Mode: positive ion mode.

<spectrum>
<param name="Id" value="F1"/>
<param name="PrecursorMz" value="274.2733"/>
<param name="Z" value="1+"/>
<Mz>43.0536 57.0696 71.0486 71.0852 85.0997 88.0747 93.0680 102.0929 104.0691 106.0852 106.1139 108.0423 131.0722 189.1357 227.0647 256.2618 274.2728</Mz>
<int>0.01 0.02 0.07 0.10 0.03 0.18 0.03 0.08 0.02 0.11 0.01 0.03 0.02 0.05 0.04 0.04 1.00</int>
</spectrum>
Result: Ion formula C16H36NO2+; adduct and structure open. Likely class: Fatty Acyls. (p = 1.00). Retention time: 784 s.
Annotated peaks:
- m/z 43.0536 C3H7+
- m/z 57.0696 C4H9+
- m/z 71.0486 C4H7O+
- m/z 71.0852 C5H11+
- m/z 256.2618 C16H34NO+ (loss of H2O)
- m/z 274.2728 C16H36NO2+ precursor

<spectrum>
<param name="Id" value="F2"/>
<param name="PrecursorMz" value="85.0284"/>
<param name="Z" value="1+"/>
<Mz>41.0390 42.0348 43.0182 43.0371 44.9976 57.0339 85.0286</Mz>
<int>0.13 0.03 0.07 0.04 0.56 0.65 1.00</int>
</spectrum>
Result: Ion formula C4H5O2+; adduct and structure open. This ion alone may not settle the call. (p = 0.98). Retention time: 827 s.
Annotated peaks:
- m/z 41.0390 C3H5+ (loss of CO2)
- m/z 43.0182 C2H3O+ (loss of C2H2O)
- m/z 44.9976 CHO2+ (loss of C3H4)
- m/z 57.0339 C3H5O+ (loss of CO)
- m/z 85.0286 C4H5O2+ precursor

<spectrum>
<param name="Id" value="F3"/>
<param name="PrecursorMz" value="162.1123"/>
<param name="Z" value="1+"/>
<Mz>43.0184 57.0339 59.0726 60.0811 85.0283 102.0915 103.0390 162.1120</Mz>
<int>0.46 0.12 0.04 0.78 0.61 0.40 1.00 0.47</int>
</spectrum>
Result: Ion formula C7H16NO3+; adduct and structure open. Likely class: Organonitrogen compounds. (p = 1.00). Retention time: 940 s.
Annotated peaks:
- m/z 43.0184 C2H3O+ (loss of C5H13NO2)
- m/z 57.0339 C3H5O+ (loss of C4H11NO2)
- m/z 60.0811 C3H10N+ (loss of C4H6O3)
- m/z 85.0283 C4H5O2+ (loss of C3H11NO)
- m/z 102.0915 C5H12NO+ (loss of C2H4O2)
- m/z 103.0390 C4H7O3+ (loss of C3H9N)
- m/z 162.1120 C7H16NO3+ precursor

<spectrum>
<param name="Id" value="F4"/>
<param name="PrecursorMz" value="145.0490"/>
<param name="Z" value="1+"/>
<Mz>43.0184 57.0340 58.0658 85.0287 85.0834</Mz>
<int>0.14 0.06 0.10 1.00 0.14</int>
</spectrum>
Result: Ion formula C6H9O4+; adduct and structure open. (p = 0.95). Retention time: 798 s.
Annotated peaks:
- m/z 43.0184 C2H3O+ (loss of C4H6O3)
- m/z 57.0340 C3H5O+ (loss of C3H4O3)
- m/z 85.0287 C4H5O2+ (loss of C2H4O2)

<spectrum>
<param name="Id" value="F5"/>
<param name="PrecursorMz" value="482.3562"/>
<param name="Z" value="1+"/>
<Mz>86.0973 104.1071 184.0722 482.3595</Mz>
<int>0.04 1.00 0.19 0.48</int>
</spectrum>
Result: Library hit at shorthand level: LPC O-16:0 | C24H52NO6P | [M+H]+. Compound class: ether lysophosphatidylcholine. Retention time: 791 s.
Annotated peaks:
- m/z 86.0973 C5H12N+
- m/z 104.1071 C5H14NO+
- m/z 184.0722 C5H15NO4P+
- m/z 482.3595 C24H53NO6P+ precursor

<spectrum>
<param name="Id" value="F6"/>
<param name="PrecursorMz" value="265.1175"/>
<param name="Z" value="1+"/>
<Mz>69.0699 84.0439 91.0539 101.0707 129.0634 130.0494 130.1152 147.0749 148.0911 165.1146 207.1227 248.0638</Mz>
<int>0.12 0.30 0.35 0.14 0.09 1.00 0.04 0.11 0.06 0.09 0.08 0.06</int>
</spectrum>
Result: [M+H]+, C13H16N2O4, NC(=O)CCC(NC(=O)Cc1ccccc1)C(=O)O, Phenylacetylglutamine [level 2]. Belongs to Organic acids and derivatives > Carboxylic acids and derivatives. Retention time: 763 s.
Annotated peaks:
- m/z 84.0439 C4H6NO+ (loss of C9H11NO3)
- m/z 91.0539 C7H7+ benzyl/tropylium
- m/z 101.0707 C4H9N2O+ (loss of C9H8O3)
- m/z 130.0494 C5H8NO3+ from *C(CCC(N)=O)C(=O)O

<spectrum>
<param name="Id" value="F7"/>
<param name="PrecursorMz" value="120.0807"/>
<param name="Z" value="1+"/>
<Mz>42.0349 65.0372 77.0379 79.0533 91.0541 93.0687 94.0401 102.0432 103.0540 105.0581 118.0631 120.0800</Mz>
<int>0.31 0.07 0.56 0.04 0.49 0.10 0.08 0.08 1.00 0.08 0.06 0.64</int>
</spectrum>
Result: Ion formula C8H10N+; adduct and structure open. (p = 1.00). Retention time: 993 s.
Annotated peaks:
- m/z 77.0379 C6H5+ (loss of C2H5N)
- m/z 79.0533 C6H7+ (loss of C2H3N)
- m/z 91.0541 C7H7+ (loss of CH3N)
- m/z 103.0540 C8H7+ (loss of NH3)
- m/z 120.0800 C8H10N+ precursor

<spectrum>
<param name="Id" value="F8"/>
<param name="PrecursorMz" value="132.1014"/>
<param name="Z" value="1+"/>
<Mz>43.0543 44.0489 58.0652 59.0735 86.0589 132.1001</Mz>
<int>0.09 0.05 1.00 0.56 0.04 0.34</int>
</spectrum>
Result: Ion formula C6H14NO2+; adduct and structure open. Likely class: Organonitrogen compounds. (p = 1.00). Retention time: 833 s.
Annotated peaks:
- m/z 43.0543 C3H7+ (loss of C3H7NO2)
- m/z 44.0489 C2H6N+ (loss of C4H8O2)
- m/z 58.0652 C3H8N+ (loss of C3H6O2)
- m/z 86.0589 C4H8NO+ (loss of C2H6O)
Candidates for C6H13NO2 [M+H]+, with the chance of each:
- Beta-alanine betaine, C[N+](C)(C)CCC(=O)[O-]: 0.41
- other: 0.59

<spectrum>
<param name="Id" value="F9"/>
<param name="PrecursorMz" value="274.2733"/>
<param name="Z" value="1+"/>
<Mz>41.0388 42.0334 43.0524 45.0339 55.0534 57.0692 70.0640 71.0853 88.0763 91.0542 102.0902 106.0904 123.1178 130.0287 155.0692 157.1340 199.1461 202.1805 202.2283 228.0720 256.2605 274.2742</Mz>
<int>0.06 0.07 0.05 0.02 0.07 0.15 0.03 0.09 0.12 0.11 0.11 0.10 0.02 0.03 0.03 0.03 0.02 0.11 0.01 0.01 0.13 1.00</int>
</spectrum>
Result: Ion formula C16H36NO2+; adduct and structure open. Likely class: Organonitrogen compounds. (p = 1.00). Retention time: 817 s.
Annotated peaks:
- m/z 41.0388 C3H5+
- m/z 42.0334 C2H4N+
- m/z 45.0339 C2H5O+
- m/z 55.0534 C4H7+
- m/z 57.0692 C4H9+
- m/z 70.0640 C4H8N+
- m/z 71.0853 C5H11+
- m/z 88.0763 C4H10NO+ (loss of C12H26O)
- m/z 102.0902 C5H12NO+ (loss of C11H24O)
- m/z 123.1178 C9H15+ (loss of C7H21NO2)
- m/z 202.1805 C11H24NO2+ (loss of C5H12)
- m/z 274.2742 C16H36NO2+ precursor
Candidates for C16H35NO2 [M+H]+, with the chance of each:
- Lauryldiethanolamine, CCCCCCCCCCCCN(CCO)CCO: 0.49
- other: 0.51

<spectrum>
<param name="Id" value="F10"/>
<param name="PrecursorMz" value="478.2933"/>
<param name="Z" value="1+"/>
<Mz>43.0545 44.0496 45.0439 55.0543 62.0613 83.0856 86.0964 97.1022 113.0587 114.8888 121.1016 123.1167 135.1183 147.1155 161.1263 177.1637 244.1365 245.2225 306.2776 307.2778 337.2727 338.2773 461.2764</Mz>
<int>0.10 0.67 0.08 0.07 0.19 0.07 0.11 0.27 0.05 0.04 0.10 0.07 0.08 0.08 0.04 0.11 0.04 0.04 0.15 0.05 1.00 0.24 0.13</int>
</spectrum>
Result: Fragments are those of a lysophosphatidylethanolamine. Mass fits LPE 18:2, C23H44NO7P, as [M+H]+. The chain is known only by its carbons and double bonds. Retention time: 840 s.
Annotated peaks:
- m/z 43.0545 C3H7+
- m/z 44.0496 C2H6N+
- m/z 55.0543 C4H7+
- m/z 83.0856 C6H11+
- m/z 113.0587 C6H9O2+
- m/z 121.1016 C9H13+
- m/z 123.1167 C9H15+
- m/z 177.1637 C13H21+
- m/z 306.2776 C20H36NO+ (loss of C3H9O6P)
- m/z 337.2727 C21H37O3+ (loss of C2H8NO4P)

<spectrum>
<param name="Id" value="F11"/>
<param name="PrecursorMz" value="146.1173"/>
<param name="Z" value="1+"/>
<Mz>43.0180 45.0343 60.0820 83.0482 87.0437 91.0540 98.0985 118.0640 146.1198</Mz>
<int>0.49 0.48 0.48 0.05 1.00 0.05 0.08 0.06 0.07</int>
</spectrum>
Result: C7H16NO2+; most likely C7H16NO2 as [M]+. No structure assigned. (p = 0.89). Retention time: 946 s.
Annotated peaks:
- m/z 43.0180 C2H3O+ (loss of C5H13NO)
- m/z 45.0343 C2H5O+ (loss of C5H11NO)
- m/z 83.0482 C5H7O+ (loss of C2H9NO)
- m/z 87.0437 C4H7O2+ (loss of C3H9N)
Candidates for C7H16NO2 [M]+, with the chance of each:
- Deoxycarnitine, C[N+](C)(C)CCCC(=O)O: 0.49
- Acetylcholine, CC(=O)OCC[N+](C)(C)C: 0.10
- other: 0.41

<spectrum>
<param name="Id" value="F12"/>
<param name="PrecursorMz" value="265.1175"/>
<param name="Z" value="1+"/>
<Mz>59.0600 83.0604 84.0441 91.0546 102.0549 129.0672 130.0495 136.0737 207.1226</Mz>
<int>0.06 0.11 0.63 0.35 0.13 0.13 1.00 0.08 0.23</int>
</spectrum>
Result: [M+H]+ of Phenylacetylglutamine (C13H16N2O4); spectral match. N(C(=O)Cc1ccccc1)C(CCC(N)=O)C(=O)O. Class: Organic acids and derivatives > Carboxylic acids and derivatives. Retention time: 799 s.
Annotated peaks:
- m/z 83.0604 C4H7N2+ (loss of C9H10O4)
- m/z 84.0441 C4H6NO+ (loss of C9H11NO3)
- m/z 91.0546 C7H7+ benzyl/tropylium
- m/z 130.0495 C5H8NO3+ from *C(CCC(N)=O)C(=O)O

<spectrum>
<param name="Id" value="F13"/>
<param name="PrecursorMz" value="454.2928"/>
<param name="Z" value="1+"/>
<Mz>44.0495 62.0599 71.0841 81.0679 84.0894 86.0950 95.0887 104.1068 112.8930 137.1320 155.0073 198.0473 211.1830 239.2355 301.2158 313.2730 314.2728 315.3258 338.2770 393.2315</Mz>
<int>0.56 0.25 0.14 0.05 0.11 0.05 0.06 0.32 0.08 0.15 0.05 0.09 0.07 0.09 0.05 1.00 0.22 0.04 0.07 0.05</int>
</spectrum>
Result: lysophosphatidylethanolamine; LPE 16:0; C21H44NO7P; [M+H]+. Retention time: 826 s.
Annotated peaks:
- m/z 44.0495 C2H6N+
- m/z 62.0599 C2H8NO+
- m/z 137.1320 C10H17+
- m/z 239.2355 C16H31O+
- m/z 301.2158 C20H29O2+ (loss of CH16NO5P)
- m/z 313.2730 C19H37O3+ (loss of C2H8NO4P)
- m/z 315.3258 C20H43O2+ (loss of CH2NO5P)

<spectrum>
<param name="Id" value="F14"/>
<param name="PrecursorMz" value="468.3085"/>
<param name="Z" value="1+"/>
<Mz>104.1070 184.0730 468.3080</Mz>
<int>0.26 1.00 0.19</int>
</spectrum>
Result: [M+H]+ of LPC 14:0, C22H46NO7P (rule-based lipid annotation). Retention time: 736 s.
Annotated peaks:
- m/z 104.1070 C5H14NO+
- m/z 184.0730 C5H15NO4P+
- m/z 468.3080 C22H47NO7P+ precursor

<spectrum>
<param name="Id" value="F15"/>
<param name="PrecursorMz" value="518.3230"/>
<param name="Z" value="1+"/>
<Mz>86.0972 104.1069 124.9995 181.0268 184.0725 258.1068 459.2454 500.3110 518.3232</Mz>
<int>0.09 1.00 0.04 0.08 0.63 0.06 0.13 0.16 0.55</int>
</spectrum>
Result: lysophosphatidylcholine; LPC 18:3; C26H48NO7P; [M+H]+. Retention time: 743 s.
Annotated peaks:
- m/z 86.0972 C5H12N+
- m/z 104.1069 C5H14NO+
- m/z 124.9995 C2H6O4P+
- m/z 181.0268 C5H10O5P+
- m/z 184.0725 C5H15NO4P+
- m/z 500.3110 C26H47NO6P+ (loss of H2O)
- m/z 518.3232 C26H49NO7P+ precursor

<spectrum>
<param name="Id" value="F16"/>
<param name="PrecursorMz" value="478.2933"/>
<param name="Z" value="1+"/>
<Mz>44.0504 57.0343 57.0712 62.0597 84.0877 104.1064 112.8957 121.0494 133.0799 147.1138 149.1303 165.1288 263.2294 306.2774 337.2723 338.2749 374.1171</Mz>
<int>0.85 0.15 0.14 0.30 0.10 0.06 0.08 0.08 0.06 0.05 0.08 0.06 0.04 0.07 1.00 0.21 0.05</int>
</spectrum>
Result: lysophosphatidylethanolamine; LPE 18:2; C23H44NO7P; [M+H]+. Retention time: 807 s.
Annotated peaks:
- m/z 44.0504 C2H6N+
- m/z 57.0343 C3H5O+
- m/z 62.0597 C2H8NO+
- m/z 121.0494 C4H9O4+
- m/z 306.2774 C20H36NO+ (loss of C3H9O6P)
- m/z 337.2723 C21H37O3+ (loss of C2H8NO4P)

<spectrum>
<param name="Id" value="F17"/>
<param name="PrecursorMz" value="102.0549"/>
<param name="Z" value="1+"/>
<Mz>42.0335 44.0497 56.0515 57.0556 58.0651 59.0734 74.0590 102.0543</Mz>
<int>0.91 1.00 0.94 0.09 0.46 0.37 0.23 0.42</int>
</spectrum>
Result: C4H8NO2+; most likely C4H7NO2 as [M+H]+. No structure assigned. (p = 0.91). Retention time: 851 s.
Annotated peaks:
- m/z 42.0335 C2H4N+ (loss of C2H4O2)
- m/z 44.0497 C2H6N+ (loss of C2H2O2)
- m/z 58.0651 C3H8N+ (loss of CO2)
- m/z 74.0590 C3H8NO+ (loss of CO)
- m/z 102.0543 C4H8NO2+ precursor
Candidates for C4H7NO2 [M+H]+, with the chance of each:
- 3-(dimethylamino)oxiran-2-one, CN(C)C1OC1=O: 0.10
- 1-methylaziridine-2-carboxylic acid, CN1CC1C(=O)O: 0.07
- other: 0.83

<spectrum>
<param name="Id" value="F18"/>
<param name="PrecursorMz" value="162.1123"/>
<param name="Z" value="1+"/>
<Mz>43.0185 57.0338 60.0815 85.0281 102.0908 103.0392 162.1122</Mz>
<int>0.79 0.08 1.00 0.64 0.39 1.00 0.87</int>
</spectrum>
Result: Ion formula C7H16NO3+; adduct and structure open. Likely class: Organonitrogen compounds. (p = 1.00). Retention time: 906 s.
Annotated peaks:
- m/z 43.0185 C2H3O+ (loss of C5H13NO2)
- m/z 57.0338 C3H5O+ (loss of C4H11NO2)
- m/z 60.0815 C3H10N+ (loss of C4H6O3)
- m/z 85.0281 C4H5O2+ (loss of C3H11NO)
- m/z 102.0908 C5H12NO+ (loss of C2H4O2)
- m/z 103.0392 C4H7O3+ (loss of C3H9N)
- m/z 162.1122 C7H16NO3+ precursor

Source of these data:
Organism: Homo sapiens
Mass spectrometer: 6545 Q-TOF LC/MS
Dose: 12 uL injection
Study: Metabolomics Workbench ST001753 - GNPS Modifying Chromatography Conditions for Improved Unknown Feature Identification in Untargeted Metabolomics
Keywords: GNPS
Accession: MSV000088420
